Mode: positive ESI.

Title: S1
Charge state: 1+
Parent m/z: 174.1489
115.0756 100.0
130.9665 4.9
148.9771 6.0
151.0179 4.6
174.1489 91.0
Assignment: Ion formula C9H20NO2+; adduct and structure open. (p = 1.00). RT 1.1 min.
Candidates for C9H20NO2 [M]+, with the chance of each: [(2R)-2-hydroxy-4-oxohexyl]-trimethylazanium, CCC(=O)CC(O)C[N+](C)(C)C 16%; Butyrylcholine, CCCC(=O)OCC[N+](C)(C)C 5%; other 79%
Fragment ions: 174.1489 C9H20NO2+ precursor; 115.0756 C6H11O2+

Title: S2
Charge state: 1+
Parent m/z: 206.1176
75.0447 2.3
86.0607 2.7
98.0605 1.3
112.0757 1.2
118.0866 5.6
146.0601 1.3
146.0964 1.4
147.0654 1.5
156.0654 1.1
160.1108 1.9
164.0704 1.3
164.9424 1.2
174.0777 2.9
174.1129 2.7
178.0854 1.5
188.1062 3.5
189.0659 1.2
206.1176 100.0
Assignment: Ion formula C12H16NO2+; adduct and structure open. (p = 0.99). RT 1.1 min.
Fragment ions: 206.1176 C12H16NO2+ precursor; 164.0704 C9H10NO2+; 146.0964 C10H12N+; 146.0601 C9H8NO+; 118.0866 C5H12NO2+; 112.0757 C6H10NO+; 98.0605 C5H8NO+; 86.0607 C4H8NO+; 75.0447 C3H7O2+

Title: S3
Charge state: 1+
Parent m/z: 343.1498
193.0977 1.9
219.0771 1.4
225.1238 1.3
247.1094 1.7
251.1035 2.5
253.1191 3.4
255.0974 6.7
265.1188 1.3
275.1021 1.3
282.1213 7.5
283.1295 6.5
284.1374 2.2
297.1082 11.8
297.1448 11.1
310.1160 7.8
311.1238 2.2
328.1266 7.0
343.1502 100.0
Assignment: Likely formula C15H22N2O7 ([M+H]+, ion C15H23N2O7+). Likely class: Carboxylic acids and derivatives. (p = 1.00). RT 1.3 min.
Fragment ions: 343.1502 C15H23N2O7+ precursor; 328.1266 C14H20N2O7+•; 311.1238 C14H19N2O6+; 310.1160 C14H18N2O6+•; 297.1448 C14H21N2O5+; 297.1082 C13H17N2O6+; 284.1374 C13H20N2O5+•; 283.1295 C13H19N2O5+; 282.1213 C13H18N2O5+•; 265.1188 C13H17N2O4+; 255.0974 C11H15N2O5+; 253.1191 C12H17N2O4+; 251.1035 C12H15N2O4+; 225.1238 C11H17N2O3+; 193.0977 C10H13N2O2+

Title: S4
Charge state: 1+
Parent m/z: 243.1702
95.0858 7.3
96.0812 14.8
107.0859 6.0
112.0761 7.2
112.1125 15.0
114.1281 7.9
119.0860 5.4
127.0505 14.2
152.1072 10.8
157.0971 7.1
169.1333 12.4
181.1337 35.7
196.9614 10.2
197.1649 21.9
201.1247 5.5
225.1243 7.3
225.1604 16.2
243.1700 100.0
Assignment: Ion formula C12H23N2O3+; adduct and structure open. (p = 0.98). RT 1.3 min.
Fragment ions: 243.1700 C12H23N2O3+ precursor; 225.1604 C12H21N2O2+; 201.1247 C9H17N2O3+; 197.1649 C11H21N2O+; 181.1337 C10H17N2O+; 169.1333 C9H17N2O+; 157.0971 C7H13N2O2+; 152.1072 C9H14NO+; 127.0505 C5H7N2O2+; 119.0860 C9H11+; 114.1281 C7H16N+; 112.1125 C7H14N+; 112.0761 C6H10NO+; 107.0859 C8H11+; 96.0812 C6H10N+; 95.0858 C7H11+

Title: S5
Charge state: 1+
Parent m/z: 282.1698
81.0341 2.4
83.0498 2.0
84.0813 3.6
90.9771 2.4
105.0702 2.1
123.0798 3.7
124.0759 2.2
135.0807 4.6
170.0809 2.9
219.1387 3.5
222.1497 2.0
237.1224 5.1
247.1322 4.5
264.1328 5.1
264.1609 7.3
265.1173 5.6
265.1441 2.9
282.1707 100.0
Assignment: Ion formula C15H24NO4+; adduct and structure open. (p = 1.00). RT 1.8 min.
Candidates, with the chance of each: Cycloheximide, CC1CC(C)C(=O)C(C(O)CC2CC(=O)NC(=O)C2)C1 as [M+H]+ 44%; 11-azaartemisinin, CC1CCC2C(C)C(O)=NC3OC4(C)CCC1C32OO4 as [M+H]+ 6%; O=CCCCC=C(C=O)CCC=C(C=O)CCC=O as [M+NH4]+ 3%; other 47%
Fragment ions: 282.1707 C15H24NO4+ precursor; 265.1441 C15H21O4+; 264.1609 C15H22NO3+; 222.1497 C13H20NO2+; 219.1387 C14H19O2+; 170.0809 C8H12NO3+; 135.0807 C9H11O+; 124.0759 C7H10NO+; 123.0798 C8H11O+; 105.0702 C8H9+; 84.0813 C5H10N+; 83.0498 C5H7O+; 81.0341 C5H5O+

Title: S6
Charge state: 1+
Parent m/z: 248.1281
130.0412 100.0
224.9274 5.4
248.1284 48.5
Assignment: Ion formula C14H18NO3+; adduct and structure open. (p = 0.98). RT 1.8 min.
Fragment ions: 248.1284 C14H18NO3+ precursor; 130.0412 C9H6O+•

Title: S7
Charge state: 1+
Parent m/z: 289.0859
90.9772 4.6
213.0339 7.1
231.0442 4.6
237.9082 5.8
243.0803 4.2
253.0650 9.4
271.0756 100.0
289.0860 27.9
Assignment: Best ion formula, uncertain: C19H13O3+. (p = 0.58). RT 2.0 min.
Fragment ions: 289.0860 C19H13O3+ precursor; 271.0756 C19H11O2+; 243.0803 C18H11O+

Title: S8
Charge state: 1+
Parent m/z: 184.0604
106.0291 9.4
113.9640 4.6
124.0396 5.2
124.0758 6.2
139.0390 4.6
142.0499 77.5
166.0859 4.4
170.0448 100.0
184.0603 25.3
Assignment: Likely formula C8H9NO4 ([M+H]+, ion C8H10NO4+). Likely class: Pyridines and derivatives. (p = 0.98). RT 2.0 min.
Candidates for C8H9NO4 [M+H]+, with the chance of each: methyl 5-(dihydroxymethyl)pyridine-2-carboxylate, COC(=O)c1ccc(C(O)O)cn1 16%; other 84%
Fragment ions: 184.0603 C8H10NO4+ precursor; 170.0448 C7H8NO4+; 142.0499 C6H8NO3+; 139.0390 C7H7O3+; 124.0396 C6H6NO2+; 106.0291 C6H4NO+

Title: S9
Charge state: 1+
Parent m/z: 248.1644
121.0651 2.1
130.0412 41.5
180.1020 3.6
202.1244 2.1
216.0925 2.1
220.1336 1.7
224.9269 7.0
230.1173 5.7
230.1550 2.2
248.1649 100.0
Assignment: Ion formula C15H22NO2+; adduct and structure open. (p = 0.90). RT 2.0 min.
Fragment ions: 248.1649 C15H22NO2+ precursor; 230.1550 C15H20NO+; 220.1336 C13H18NO2+; 180.1020 C10H14NO2+; 130.0412 C9H6O+•; 121.0651 C8H9O+

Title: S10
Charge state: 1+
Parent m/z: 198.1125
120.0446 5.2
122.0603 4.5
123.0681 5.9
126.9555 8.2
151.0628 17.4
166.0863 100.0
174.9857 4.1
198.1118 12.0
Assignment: Likely formula C10H15NO3 ([M+H]+, ion C10H16NO3+). (p = 0.96). RT 2.1 min.
Fragment ions: 198.1118 C10H16NO3+ precursor; 166.0863 C9H12NO2+; 151.0628 C8H9NO2+•; 122.0603 C7H8NO+; 120.0446 C7H6NO+

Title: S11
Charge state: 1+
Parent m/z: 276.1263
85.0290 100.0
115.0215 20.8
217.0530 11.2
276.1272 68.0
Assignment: Best ion formula, uncertain: C12H22NO4S+. (p = 0.88). RT 2.3 min.
Fragment ions: 276.1272 C12H22NO4S+ precursor; 217.0530 C9H13O4S+; 115.0215 C5H7OS+; 85.0290 C4H5O2+

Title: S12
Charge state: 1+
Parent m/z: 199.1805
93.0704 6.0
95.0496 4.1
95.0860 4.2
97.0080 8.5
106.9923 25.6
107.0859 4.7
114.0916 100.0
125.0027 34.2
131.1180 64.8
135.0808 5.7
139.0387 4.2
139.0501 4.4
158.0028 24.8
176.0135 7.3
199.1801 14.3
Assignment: Likely formula C11H22N2O ([M+H]+, ion C11H23N2O+). (p = 0.92). RT 2.3 min.
Candidates for C11H22N2O [M+H]+, with the chance of each: CC(=O)NCCCCNC1CCCC1 16%; other 84%
Fragment ions: 199.1801 C11H23N2O+ precursor; 131.1180 C6H15N2O+; 114.0916 C6H12NO+; 107.0859 C8H11+; 95.0860 C7H11+; 95.0496 C6H7O+; 93.0704 C7H9+

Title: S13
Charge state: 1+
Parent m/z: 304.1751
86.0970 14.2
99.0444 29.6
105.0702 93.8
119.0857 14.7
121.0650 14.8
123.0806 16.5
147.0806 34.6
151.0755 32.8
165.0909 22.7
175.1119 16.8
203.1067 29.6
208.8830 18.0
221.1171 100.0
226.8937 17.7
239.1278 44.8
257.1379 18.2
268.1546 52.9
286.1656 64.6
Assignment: Ion formula C14H26NO6+; adduct and structure open. (p = 0.99). RT 2.4 min.
Fragment ions: 286.1656 C14H24NO5+; 268.1546 C14H22NO4+; 239.1278 C13H19O4+; 221.1171 C13H17O3+; 203.1067 C13H15O2+; 175.1119 C12H15O+; 165.0909 C10H13O2+; 151.0755 C9H11O2+; 147.0806 C10H11O+; 123.0806 C8H11O+; 121.0650 C8H9O+; 119.0857 C9H11+; 105.0702 C8H9+; 99.0444 C5H7O2+; 86.0970 C5H12N+

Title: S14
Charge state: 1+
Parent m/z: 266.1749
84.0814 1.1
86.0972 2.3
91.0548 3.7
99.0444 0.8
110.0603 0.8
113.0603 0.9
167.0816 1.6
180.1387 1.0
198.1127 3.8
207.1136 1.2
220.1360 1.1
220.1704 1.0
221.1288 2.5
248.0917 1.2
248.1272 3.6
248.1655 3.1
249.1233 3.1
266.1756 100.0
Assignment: Likely formula C15H23NO3 ([M+H]+, ion C15H24NO3+). (p = 0.91). RT 2.5 min.
Candidates for C15H23NO3 [M+H]+, with the chance of each: Etilefrine pivalate, CCNCC(O)c1cccc(OC(=O)C(C)(C)C)c1 25%; other 75%
Fragment ions: 266.1756 C15H24NO3+ precursor; 248.1655 C15H22NO2+; 220.1704 C14H22NO+; 198.1127 C10H16NO3+; 180.1387 C11H18NO+; 113.0603 C6H9O2+; 110.0603 C6H8NO+; 99.0444 C5H7O2+; 91.0548 C7H7+; 86.0972 C5H12N+; 84.0814 C5H10N+

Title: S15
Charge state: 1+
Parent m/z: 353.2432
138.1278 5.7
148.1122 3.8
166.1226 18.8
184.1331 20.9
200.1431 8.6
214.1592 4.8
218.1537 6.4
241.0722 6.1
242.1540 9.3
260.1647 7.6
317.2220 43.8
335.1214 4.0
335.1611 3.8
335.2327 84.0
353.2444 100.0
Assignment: Likely formula C19H32N2O4 ([M+H]+, ion C19H33N2O4+). (p = 0.83). RT 2.5 min.
Fragment ions: 353.2444 C19H33N2O4+ precursor; 335.2327 C19H31N2O3+; 317.2220 C19H29N2O2+; 260.1647 C16H22NO2+; 242.1540 C16H20NO+; 218.1537 C14H20NO+; 184.1331 C10H18NO2+; 166.1226 C10H16NO+; 148.1122 C10H14N+; 138.1278 C9H16N+

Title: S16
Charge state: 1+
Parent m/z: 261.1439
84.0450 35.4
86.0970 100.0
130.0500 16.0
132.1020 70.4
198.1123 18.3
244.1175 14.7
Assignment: gamma-Glutamylleucine, C11H20N2O5, [M+H]+, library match (level 2). SMILES CC(C)CC(NC(=O)CCC(N)C(=O)O)C(=O)O Stereochemistry is not determined. Class: Carboxylic acids and derivatives. RT 2.5 min.
Fragment ions: 244.1175 C11H18NO5+; 198.1123 C10H16NO3+; 132.1020 C6H14NO2+; 130.0500 C5H8NO3+; 86.0970 C5H12N+; 84.0450 C4H6NO+

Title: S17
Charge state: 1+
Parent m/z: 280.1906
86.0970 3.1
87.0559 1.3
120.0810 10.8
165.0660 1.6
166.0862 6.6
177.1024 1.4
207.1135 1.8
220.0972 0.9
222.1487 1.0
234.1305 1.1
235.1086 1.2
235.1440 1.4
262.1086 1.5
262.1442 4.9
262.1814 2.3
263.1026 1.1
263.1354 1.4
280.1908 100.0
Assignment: Ion formula C16H26NO3+; adduct and structure open. (p = 0.97). RT 2.6 min.
Fragment ions: 280.1908 C16H26NO3+ precursor; 262.1814 C16H24NO2+; 222.1487 C13H20NO2+; 166.0862 C9H12NO2+; 120.0810 C8H10N+; 86.0970 C5H12N+

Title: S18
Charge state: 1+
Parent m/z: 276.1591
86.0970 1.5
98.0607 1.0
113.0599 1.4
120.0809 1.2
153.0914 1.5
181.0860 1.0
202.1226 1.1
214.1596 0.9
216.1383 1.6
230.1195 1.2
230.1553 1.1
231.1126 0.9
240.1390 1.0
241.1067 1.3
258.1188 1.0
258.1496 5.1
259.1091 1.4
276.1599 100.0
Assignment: Ion formula C16H22NO3+; adduct and structure open. (p = 0.99). RT 2.8 min.
Candidates for C16H21NO3 [M+H]+, with the chance of each: Annotine, CC12CC34C5CCCN3CC=CC4(O)C1CC5OC2=O 15%; CCCC12C3CCCN1C=CC(=O)C2C1CC3OC1=O 7%; Annotinine, CC1CC23C4CCCN2CC2OC2C13C1CC4OC1=O 4%; CC1CC(=O)C23CCC(=O)N4CCCC42C(=O)CC3C1 3%; other 71%
Fragment ions: 276.1599 C16H22NO3+ precursor; 258.1496 C16H20NO2+; 240.1390 C16H18NO+; 230.1553 C15H20NO+; 216.1383 C14H18NO+; 214.1596 C15H20N+; 202.1226 C13H16NO+; 181.0860 C10H13O3+; 153.0914 C9H13O2+; 120.0809 C8H10N+; 113.0599 C6H9O2+; 98.0607 C5H8NO+; 86.0970 C5H12N+

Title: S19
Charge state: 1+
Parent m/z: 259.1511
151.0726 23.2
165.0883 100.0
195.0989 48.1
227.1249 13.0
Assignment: Likely formula C9H18N6O3 ([M+H]+, ion C9H19N6O3+). Likely class: Triazines. (p = 0.97). RT 2.9 min.
Candidates for C9H18N6O3 [M+H]+, with the chance of each: COCNc1nc(NCOC)nc(NCOC)n1 45%; COCNc1nc(N)nc(N(COC)COC)n1 24%; other 31%
Fragment ions: 227.1249 C8H15N6O2+; 195.0989 C7H11N6O+; 165.0883 C6H9N6+

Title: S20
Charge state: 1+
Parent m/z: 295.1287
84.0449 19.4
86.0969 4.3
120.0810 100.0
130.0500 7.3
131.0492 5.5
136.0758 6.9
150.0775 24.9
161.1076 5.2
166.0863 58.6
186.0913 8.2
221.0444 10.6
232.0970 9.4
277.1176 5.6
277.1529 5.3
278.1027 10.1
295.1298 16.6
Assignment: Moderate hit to Glutamylphenylalanine, NC(CCC(=O)NC(Cc1ccccc1)C(=O)O)C(=O)O; C14H18N2O5 as [M+H]+. The formula is firmer than the structure. Compound class: Carboxylic acids and derivatives. RT 3.0 min.
Fragment ions: 295.1298 C14H19N2O5+ precursor; 278.1027 C14H16NO5+; 232.0970 C13H14NO3+; 186.0913 C12H12NO+; 166.0863 C9H12NO2+; 131.0492 C9H7O+; 130.0500 C5H8NO3+; 120.0810 C8H10N+; 84.0449 C4H6NO+

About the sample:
Source given for the study: environmental samples
Mass spectrometer: Q Exactive
Preparation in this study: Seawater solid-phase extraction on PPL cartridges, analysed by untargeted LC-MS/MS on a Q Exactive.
Extract: PPL solid-phase extraction
Material: coastal sea water DOM
Title: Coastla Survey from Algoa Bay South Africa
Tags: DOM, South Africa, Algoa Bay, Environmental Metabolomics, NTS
